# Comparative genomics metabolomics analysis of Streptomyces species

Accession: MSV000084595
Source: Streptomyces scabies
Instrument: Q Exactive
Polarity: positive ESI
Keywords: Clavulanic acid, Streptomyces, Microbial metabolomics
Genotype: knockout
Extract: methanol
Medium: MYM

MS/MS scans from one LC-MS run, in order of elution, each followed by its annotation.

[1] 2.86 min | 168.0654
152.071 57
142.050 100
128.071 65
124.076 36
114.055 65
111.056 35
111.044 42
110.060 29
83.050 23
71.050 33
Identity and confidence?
Ion formula C8H10NO3+; adduct and structure open. (p = 0.99).
Peak assignments: m/z 71.050 C4H7O+ loss of C4H3NO2; m/z 83.050 C5H7O+ loss of C3H3NO2; m/z 110.060 C6H8NO+ loss of C2H2O2; m/z 111.044 C6H7O2+ loss of C2H3NO; m/z 114.055 C5H8NO2+ loss of C3H2O; m/z 124.076 C7H10NO+ loss of CO2; m/z 142.050 C6H8NO3+ loss of C2H2

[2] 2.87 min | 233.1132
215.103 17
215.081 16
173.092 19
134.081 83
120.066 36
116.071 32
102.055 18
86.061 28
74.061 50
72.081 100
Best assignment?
Likely formula C9H16N2O5 ([M+H]+, ion C9H17N2O5+). Class: Carboxylic acids and derivatives. (p = 1.00).
Structure candidates for C9H16N2O5 [M+H]+, most likely first: 2-[[(2S)-2-acetamidopropanoyl]amino]-3-hydroxybutanoic acid, CC(=O)NC(C)C(=O)NC(C(=O)O)C(C)O (in silico) (0.21); not listed (0.79)
Peak assignments: m/z 72.081 C4H10N+; m/z 74.061 C3H8NO+; m/z 86.061 C4H8NO+; m/z 102.055 C4H8NO2+; m/z 116.071 C5H10NO2+; m/z 120.066 C4H10NO3+; m/z 134.081 C5H12NO3+ loss of C4H5NO2; m/z 173.092 C7H13N2O3+ loss of C2H4O2; m/z 215.103 C9H15N2O4+ loss of H2O

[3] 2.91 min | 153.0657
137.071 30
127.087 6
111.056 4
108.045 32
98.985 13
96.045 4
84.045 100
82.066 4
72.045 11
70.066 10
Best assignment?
Ion formula C7H9N2O2+; adduct and structure open. (p = 0.99).
Peak assignments: m/z 70.066 C4H8N+ loss of C3HNO2; m/z 72.045 C3H6NO+ loss of C4H3NO; m/z 82.066 C5H8N+ loss of C2HNO2; m/z 84.045 C4H6NO+ loss of C3H3NO; m/z 96.045 C5H6NO+ loss of C2H3NO; m/z 108.045 C6H6NO+ loss of CH3NO

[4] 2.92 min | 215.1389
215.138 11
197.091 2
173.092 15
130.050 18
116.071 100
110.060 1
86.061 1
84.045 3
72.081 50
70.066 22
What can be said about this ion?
Likely formula C10H18N2O3 ([M+H]+, ion C10H19N2O3+). Class: Carboxylic acids and derivatives. (p = 0.96).
Peak assignments: m/z 70.066 C4H8N+; m/z 72.081 C4H10N+; m/z 116.071 C5H10NO2+ loss of C5H9NO; m/z 130.050 C5H8NO3+ loss of C5H11N; m/z 173.092 C7H13N2O3+ loss of C3H6; m/z 215.138 C10H19N2O3+ (precursor)

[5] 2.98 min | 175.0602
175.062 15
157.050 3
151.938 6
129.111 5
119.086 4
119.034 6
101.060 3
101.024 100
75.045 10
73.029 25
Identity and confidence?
Ion formula C7H11O5+; adduct and structure open. (p = 0.99).
Peak assignments: m/z 73.029 C3H5O2+; m/z 75.045 C3H7O2+; m/z 101.024 C4H5O3+ loss of C3H6O2; m/z 119.034 C4H7O4+ loss of C3H4O; m/z 175.062 C7H11O5+ (precursor)

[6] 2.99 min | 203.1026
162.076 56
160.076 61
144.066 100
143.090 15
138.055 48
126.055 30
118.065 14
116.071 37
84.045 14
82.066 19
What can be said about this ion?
Ion formula C8H15N2O4+; adduct and structure open. (p = 1.00).
Peak assignments: m/z 82.066 C5H8N+; m/z 84.045 C4H6NO+; m/z 116.071 C5H10NO2+ loss of C3H5NO2; m/z 126.055 C6H8NO2+ loss of C2H7NO2; m/z 138.055 C7H8NO2+ loss of CH7NO2; m/z 144.066 C6H10NO3+ loss of C2H5NO; m/z 162.076 C6H12NO4+ loss of C2H3N

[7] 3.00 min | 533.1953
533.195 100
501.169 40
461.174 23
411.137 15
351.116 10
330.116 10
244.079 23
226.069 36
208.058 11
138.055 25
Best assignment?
Likely formula C20H34N2O13 ([M+Na]+, ion C20H34N2NaO13+). Class: Organooxygen compounds. (p = 0.99).
Structure candidates for C20H34N2O13 [M+Na]+, most likely first: COC1OC(CO)C(OC2OC(CO)C(O)C(O)C2NC(C)=O)C(OC(C)C(=O)O)C1NC(C)=O (in silico) (0.18); not listed (0.82)
Peak assignments: m/z 138.055 C7H8NO2+; m/z 208.058 C8H11NNaO4+; m/z 226.069 C8H13NNaO5+; m/z 244.079 C8H15NNaO6+; m/z 330.116 C12H21NNaO8+; m/z 351.116 C14H20N2NaO7+; m/z 411.137 C16H24N2NaO9+; m/z 461.174 C17H30N2NaO11+ loss of C3H4O2; m/z 501.169 C19H30N2NaO12+ loss of CH4O; m/z 533.195 C20H34N2NaO13+ (precursor)

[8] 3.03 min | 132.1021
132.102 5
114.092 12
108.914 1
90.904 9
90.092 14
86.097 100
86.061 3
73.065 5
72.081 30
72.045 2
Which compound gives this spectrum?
Ion formula C6H14NO2+; adduct and structure open. Class: Carboxylic acids and derivatives. Possibly formed in the source. (p = 1.00).
Peak assignments: m/z 72.081 C4H10N+ loss of C2H4O2; m/z 73.065 C4H9O+ loss of C2H5NO; m/z 86.097 C5H12N+ loss of CH2O2; m/z 90.092 C4H12NO+ loss of C2H2O; m/z 114.092 C6H12NO+ loss of H2O; m/z 132.102 C6H14NO2+ (precursor)

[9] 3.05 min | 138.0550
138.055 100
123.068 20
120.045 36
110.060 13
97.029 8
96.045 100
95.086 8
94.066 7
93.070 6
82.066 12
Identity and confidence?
Ion formula C7H8NO2+; adduct and structure open. (p = 1.00) May be an in-source fragment of 6.
Peak assignments: m/z 82.066 C5H8N+ loss of C2O2; m/z 94.066 C6H8N+ loss of CO2; m/z 96.045 C5H6NO+ loss of C2H2O; m/z 97.029 C5H5O2+ loss of C2H3N; m/z 110.060 C6H8NO+ loss of CO; m/z 120.045 C7H6NO+ loss of H2O; m/z 138.055 C7H8NO2+ (precursor)

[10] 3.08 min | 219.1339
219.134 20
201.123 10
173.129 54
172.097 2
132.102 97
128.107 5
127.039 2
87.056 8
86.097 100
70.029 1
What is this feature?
Likely formula C9H18N2O4 ([M+H]+, ion C9H19N2O4+). Class: Carboxylic acids and derivatives. (p = 0.97).
Structure candidates for C9H18N2O4 [M+H]+, most likely first: Serylleucine, CC(C)CC(NC(=O)C(N)CO)C(=O)O (0.30); Ser-Ile, CCC(C)C(NC(=O)C(N)CO)C(=O)O (0.06); not listed (0.64)
Peak assignments: m/z 86.097 C5H12N+; m/z 87.056 C3H7N2O+; m/z 128.107 C7H14NO+ loss of C2H5NO3; m/z 132.102 C6H14NO2+ loss of C3H5NO2; m/z 173.129 C8H17N2O2+ loss of CH2O2; m/z 201.123 C9H17N2O3+ loss of H2O; m/z 219.134 C9H19N2O4+ (precursor)

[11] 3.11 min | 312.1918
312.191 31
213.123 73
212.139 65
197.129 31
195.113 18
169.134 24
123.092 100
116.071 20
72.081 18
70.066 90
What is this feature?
Val-pro-pro, CC(C)C(N)C(=O)N1CCCC1C(=O)N1CCCC1C(=O)O or a close isomer (C15H25N3O4, [M+H]+). Class: Polypeptides. (p = 0.93).
Structure candidates for C15H25N3O4 [M+H]+, most likely first: Val-pro-pro, CC(C)C(N)C(=O)N1CCCC1C(=O)N1CCCC1C(=O)O (0.93); not listed (0.07)
Peak assignments: m/z 70.066 C4H8N+; m/z 72.081 C4H10N+; m/z 116.071 C5H10NO2+; m/z 123.092 C7H11N2+; m/z 169.134 C9H17N2O+; m/z 195.113 C10H15N2O2+; m/z 197.129 C10H17N2O2+; m/z 212.139 C10H18N3O2+; m/z 213.123 C10H17N2O3+ loss of C5H9NO; m/z 312.191 C15H26N3O4+ (precursor)

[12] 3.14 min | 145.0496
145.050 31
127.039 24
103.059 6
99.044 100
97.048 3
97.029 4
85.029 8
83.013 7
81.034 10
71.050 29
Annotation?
Ion formula C6H9O4+; adduct and structure open. (p = 1.00).
Peak assignments: m/z 71.050 C4H7O+ loss of C2H2O3; m/z 81.034 C5H5O+ loss of CH2O2 + H2O; m/z 83.013 C4H3O2+ loss of C2H6O2; m/z 85.029 C4H5O2+ loss of C2H4O2; m/z 99.044 C5H7O2+ loss of CH2O2; m/z 127.039 C6H7O3+ loss of H2O; m/z 145.050 C6H9O4+ (precursor)

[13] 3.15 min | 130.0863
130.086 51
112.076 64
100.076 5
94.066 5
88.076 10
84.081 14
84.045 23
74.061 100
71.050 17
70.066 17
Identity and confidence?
Ion formula C6H12NO2+; adduct and structure open. (p = 1.00).
Peak assignments: m/z 70.066 C4H8N+ loss of C2H4O2; m/z 71.050 C4H7O+ loss of C2H5NO; m/z 74.061 C3H8NO+ loss of C3H4O; m/z 84.045 C4H6NO+ loss of C2H6O; m/z 84.081 C5H10N+ loss of CH2O2; m/z 88.076 C4H10NO+ loss of C2H2O; m/z 94.066 C6H8N+ loss of 2 H2O; m/z 100.076 C5H10NO+ loss of CH2O; m/z 112.076 C6H10NO+ loss of H2O; m/z 130.086 C6H12NO2+ (precursor)

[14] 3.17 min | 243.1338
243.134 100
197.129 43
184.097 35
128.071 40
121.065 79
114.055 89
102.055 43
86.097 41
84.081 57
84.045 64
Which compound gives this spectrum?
Likely formula C11H18N2O4 ([M+H]+, ion C11H19N2O4+). (p = 0.84).
Peak assignments: m/z 84.045 C4H6NO+; m/z 84.081 C5H10N+; m/z 86.097 C5H12N+; m/z 102.055 C4H8NO2+; m/z 114.055 C5H8NO2+; m/z 121.065 C8H9O+; m/z 128.071 C6H10NO2+; m/z 184.097 C9H14NO3+ loss of C2H5NO; m/z 197.129 C10H17N2O2+ loss of CH2O2; m/z 243.134 C11H19N2O4+ (precursor)

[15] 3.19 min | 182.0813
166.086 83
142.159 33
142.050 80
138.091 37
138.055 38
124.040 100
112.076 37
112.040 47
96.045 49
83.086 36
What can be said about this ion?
Ion formula C9H12NO3+; adduct and structure open. (p = 0.98).
Peak assignments: m/z 83.086 C6H11+ loss of C3HNO3; m/z 96.045 C5H6NO+ loss of C4H6O2; m/z 112.040 C5H6NO2+ loss of C4H6O; m/z 112.076 C6H10NO+ loss of C3H2O2; m/z 124.040 C6H6NO2+ loss of C3H6O; m/z 138.055 C7H8NO2+ loss of C2H4O; m/z 138.091 C8H12NO+ loss of CO2; m/z 142.050 C6H8NO3+ loss of C3H4

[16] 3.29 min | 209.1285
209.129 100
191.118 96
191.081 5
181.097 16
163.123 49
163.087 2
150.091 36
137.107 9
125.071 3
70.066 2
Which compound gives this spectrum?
Ion formula C11H17N2O2+; adduct and structure open. (p = 0.99).
Peak assignments: m/z 137.107 C8H13N2+ loss of C3H4O2; m/z 150.091 C9H12NO+ loss of C2H5NO; m/z 163.123 C10H15N2+ loss of CH2O2; m/z 181.097 C9H13N2O2+ loss of C2H4; m/z 191.118 C11H15N2O+ loss of H2O; m/z 209.129 C11H17N2O2+ (precursor)

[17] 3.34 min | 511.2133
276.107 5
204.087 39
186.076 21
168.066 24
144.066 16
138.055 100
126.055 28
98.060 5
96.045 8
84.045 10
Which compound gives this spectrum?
Ion formula C20H35N2O13+; adduct and structure open. Class: Organooxygen compounds. (p = 1.00).
Peak assignments: m/z 84.045 C4H6NO+; m/z 96.045 C5H6NO+; m/z 98.060 C5H8NO+; m/z 126.055 C6H8NO2+; m/z 138.055 C7H8NO2+; m/z 144.066 C6H10NO3+; m/z 168.066 C8H10NO3+; m/z 186.076 C8H12NO4+; m/z 204.087 C8H14NO5+; m/z 276.107 C11H18NO7+

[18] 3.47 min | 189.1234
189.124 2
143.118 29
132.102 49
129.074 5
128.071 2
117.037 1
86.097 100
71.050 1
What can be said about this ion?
Likely formula C8H16N2O3 ([M+H]+, ion C8H17N2O3+). Class: Carboxylic acids and derivatives. (p = 0.98).
Structure candidates for C8H16N2O3 [M+H]+, most likely first: Gly-Ile, CCC(C)C(NC(=O)CN)C(=O)O (0.16); Gly-Leu, CC(C)CC(NC(=O)CN)C(=O)O (0.12); not listed (0.72)
Peak assignments: m/z 86.097 C5H12N+; m/z 132.102 C6H14NO2+ loss of C2H3NO; m/z 143.118 C7H15N2O+ loss of CH2O2; m/z 189.124 C8H17N2O3+ (precursor)

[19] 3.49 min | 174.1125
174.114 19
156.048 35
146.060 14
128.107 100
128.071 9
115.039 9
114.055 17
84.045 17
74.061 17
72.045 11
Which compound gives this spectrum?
Likely formula C8H15NO3 ([M+H]+, ion C8H16NO3+). (p = 0.92).
Structure candidates for C8H15NO3 [M+H]+, most likely first: CC(=O)CC(C)NC(C)C(=O)O (0.15); 3-methyl-2-(propanoylamino)butanoic acid, CCC(=O)NC(C(=O)O)C(C)C (0.12); CC(O)C(NCC1CC1)C(=O)O (in silico) (0.03); not listed (0.70)
Peak assignments: m/z 72.045 C3H6NO+; m/z 74.061 C3H8NO+; m/z 84.045 C4H6NO+ loss of C4H10O2; m/z 114.055 C5H8NO2+ loss of C3H8O; m/z 115.039 C5H7O3+ loss of C3H9N; m/z 128.071 C6H10NO2+ loss of C2H6O; m/z 128.107 C7H14NO+ loss of CH2O2; m/z 174.114 C8H16NO3+ (precursor)

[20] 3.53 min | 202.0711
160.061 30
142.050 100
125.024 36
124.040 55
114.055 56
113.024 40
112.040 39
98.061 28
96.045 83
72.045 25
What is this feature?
Ion formula C8H12NO5+; adduct and structure open. (p = 1.00).
Peak assignments: m/z 72.045 C3H6NO+; m/z 96.045 C5H6NO+; m/z 98.061 C5H8NO+; m/z 112.040 C5H6NO2+ loss of C3H6O3; m/z 113.024 C5H5O3+ loss of C3H7NO2; m/z 114.055 C5H8NO2+ loss of C3H4O3; m/z 124.040 C6H6NO2+ loss of C2H6O3; m/z 125.024 C6H5O3+ loss of C2H7NO2; m/z 142.050 C6H8NO3+ loss of C2H4O2; m/z 160.061 C6H10NO4+ loss of C2H2O
